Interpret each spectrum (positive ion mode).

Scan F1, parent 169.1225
67.055;68 C5H7+
81.071;355 C6H9+
93.070;201 C7H9+
95.086;214 C7H11+
107.086;599 C8H11+
109.065;1000 C7H9O+
109.102;228 C8H13+
111.044;171 C6H7O2+
123.081;502 C8H11O+
123.118;320 C9H15+
133.101;79 C10H13+
151.076;80
151.112;229 C10H15O+
169.123;91 C10H17O2+ precursor
ID: Likely formula C10H16O2 ([M+H]+, ion C10H17O2+). (p = 0.93). Retention 1102 s.
Ranked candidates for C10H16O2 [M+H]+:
diosphenol, CC1=C(O)C(=O)C(C(C)C)CC1 0.11
Geranic acid, CC(C)=CCCC(C)=CC(=O)O 0.05
Massoia lactone, CCCCCC1CC=CC(=O)O1 0.04
something else 0.80

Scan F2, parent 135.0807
59.050;184 C3H7O+
73.029;60
73.066;878
79.055;243 C6H7+
89.060;204
93.071;227 C7H9+
94.936;48
95.050;336 C6H7O+
105.045;69
107.050;1000 C7H7O+
107.086;374 C8H11+
135.081;362 C9H11O+ precursor
ID: Ion formula C9H11O+; adduct and structure open. (p = 1.00). Retention 1102 s.

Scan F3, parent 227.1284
69.071;314 C5H9+
83.086;390 C6H11+
95.087;221 C7H11+
97.102;304 C7H13+
107.086;211 C8H11+
109.066;209 C7H9O+
109.102;182 C8H13+
121.102;1000 C9H13+
149.097;244 C10H13O+
163.112;372 C11H15O+
167.107;194 C10H15O2+
181.124;197 C11H17O2+
191.108;340 C12H15O2+
209.118;245 C12H17O3+
ID: Likely formula C12H18O4 ([M+H]+, ion C12H19O4+). (p = 0.91). Retention 1103 s.
Ranked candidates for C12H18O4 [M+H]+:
3,7-Dimethyl-2E,6E-decadien-1,10-dioic acid, CC(=CC(=O)O)CCC=C(C)CCC(=O)O 0.07
[(2E,6E)-8-acetyloxyocta-2,6-dienyl] acetate, CC(=O)OCC=CCCC=CCOC(C)=O 0.03
something else 0.90

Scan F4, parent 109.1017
53.040;82 C4H5+
55.932;55
67.055;1000 C5H7+
73.022;68
79.055;348 C6H7+
81.034;428
81.070;525 C6H9+
87.004;66
107.049;72
109.102;705 C8H13+ precursor
ID: Ion formula C8H13+; adduct and structure open. (p = 1.00). Retention 1104 s.

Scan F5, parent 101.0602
55.055;897 C4H7+
59.050;248 C3H7O+
59.061;71
60.045;42
83.050;1000 C5H7O+
101.060;337 C5H9O2+ precursor
ID: Ion formula C5H9O2+; adduct and structure open. (p = 1.00). Retention 1105 s.

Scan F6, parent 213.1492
57.071;123
69.071;282 C5H9+
83.086;306 C6H11+
93.071;117 C7H9+
95.086;241 C7H11+
97.102;227
107.086;277 C8H11+
111.081;115 C7H11O+
121.101;113 C9H13+
135.117;1000 C10H15+
149.133;127 C11H17+
177.128;187 C12H17O+
177.164;241
195.138;218 C12H19O2+
ID: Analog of FA 12:3; mass difference +18.0106, +H2O. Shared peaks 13, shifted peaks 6. Ion formula C12H21O3+. The formula is firmer than the structure. Retention 1105 s.

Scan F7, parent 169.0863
81.071;527 C6H9+
93.071;208 C7H9+
95.086;264 C7H11+
107.086;672 C8H11+
109.065;1000 C7H9O+
109.102;286
111.045;261 C6H7O2+
123.081;426 C8H11O+
123.117;386
127.076;100 C7H11O2+
133.101;102
151.076;84 C9H11O2+
151.112;226
169.087;288 C9H13O3+ precursor
ID: Ion formula C9H13O3+; adduct and structure open. (p = 0.99). Retention 1106 s.

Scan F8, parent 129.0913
55.019;115 C3H3O+
55.055;571 C4H7+
59.050;65 C3H7O+
69.034;57 C4H5O+
69.071;669 C5H9+
71.050;281 C4H7O+
83.050;233 C5H7O+
83.086;1000 C6H11+
87.081;61 C5H11O+
93.070;83 C7H9+
101.061;63 C5H9O2+
111.045;476
111.081;381 C7H11O+
129.091;101 C7H13O2+ precursor
ID: Likely formula C7H12O2 ([M+H]+, ion C7H13O2+). (p = 0.89). Retention 1106 s.

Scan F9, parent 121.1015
53.967;83
79.055;113 C6H7+
91.055;388 C7H7+
93.070;1000 C7H9+
95.050;446
103.055;181
105.045;185
121.102;414 C9H13+ precursor
ID: Ion formula C9H13+; adduct and structure open. (p = 1.00). Retention 1107 s.
Ranked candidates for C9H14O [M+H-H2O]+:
2-methylocta-3,5,7-trien-2-ol, C=CC=CC=CC(C)(C)O 0.06
nona-3,5,7-trien-2-ol, CC=CC=CC=CC(C)O 0.06
2,6-dimethylhept-5-en-3-yn-2-ol, CC(C)=CC#CC(C)(C)O 0.04
something else 0.84

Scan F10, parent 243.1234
57.071;150 C4H9+
71.086;120 C5H11+
91.055;115 C7H7+
95.086;62 C7H11+
107.086;267 C8H11+
119.086;257 C9H11+
133.102;59 C10H13+
135.081;1000 C9H11O+
137.096;66 C9H13O+
161.096;227 C11H13O+
165.091;535 C10H13O2+
179.107;884 C11H15O2+
189.091;119 C12H13O2+
207.102;256 C12H15O3+
ID: Likely formula C12H18O5 ([M+H]+, ion C12H19O5+). (p = 0.81). Retention 1108 s.
Ranked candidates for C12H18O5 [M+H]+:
O=C(O)CCC12CCCCC1(O)OC(=O)CC2 0.10
something else 0.90

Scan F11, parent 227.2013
57.071;205 C4H9+
69.071;174 C5H9+
83.086;276 C6H11+
95.087;101 C7H11+
109.065;174 C7H9O+
121.102;1000 C9H13+
123.081;272 C8H11O+
135.117;190
163.112;200
169.086;226
181.123;254
191.107;306
209.117;209
227.201;275 C14H27O2+ precursor
ID: Likely formula C14H26O2 ([M+H]+, ion C14H27O2+). (p = 0.91). Retention 1109 s.

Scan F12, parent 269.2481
55.055;197 C4H7+
57.071;430 C4H9+
69.071;1000 C5H9+
71.086;284 C5H11+
81.071;238 C6H9+
83.086;709 C6H11+
85.102;287 C6H13+
95.086;291 C7H11+
97.102;770 C7H13+
109.102;328 C8H13+
111.117;392 C8H15+
123.117;185 C9H15+
135.117;143 C10H15+
149.132;194
ID: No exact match. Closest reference: FA 14:1 ([M+H]+ 227.2006), shifted by +42.0470 (+C3H6). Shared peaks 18, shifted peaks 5. That gives C17H32O2 ([M+H]+). Probably C3H6 more (longer chain); the site is not known. Treat the relationship as a lead only. Retention 1111 s.

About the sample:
Source: Mus musculus
MS platform: Q-Exactive
Study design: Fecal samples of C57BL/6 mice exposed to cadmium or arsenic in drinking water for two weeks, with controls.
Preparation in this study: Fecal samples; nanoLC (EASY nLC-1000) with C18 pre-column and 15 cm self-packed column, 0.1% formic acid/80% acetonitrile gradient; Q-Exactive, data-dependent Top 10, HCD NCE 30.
Medium: drinking water
Method: nanoLC Q-Exactive positive DDA
Time: 2 weeks exposure
Strain: C57BL/6
Material: feces
Data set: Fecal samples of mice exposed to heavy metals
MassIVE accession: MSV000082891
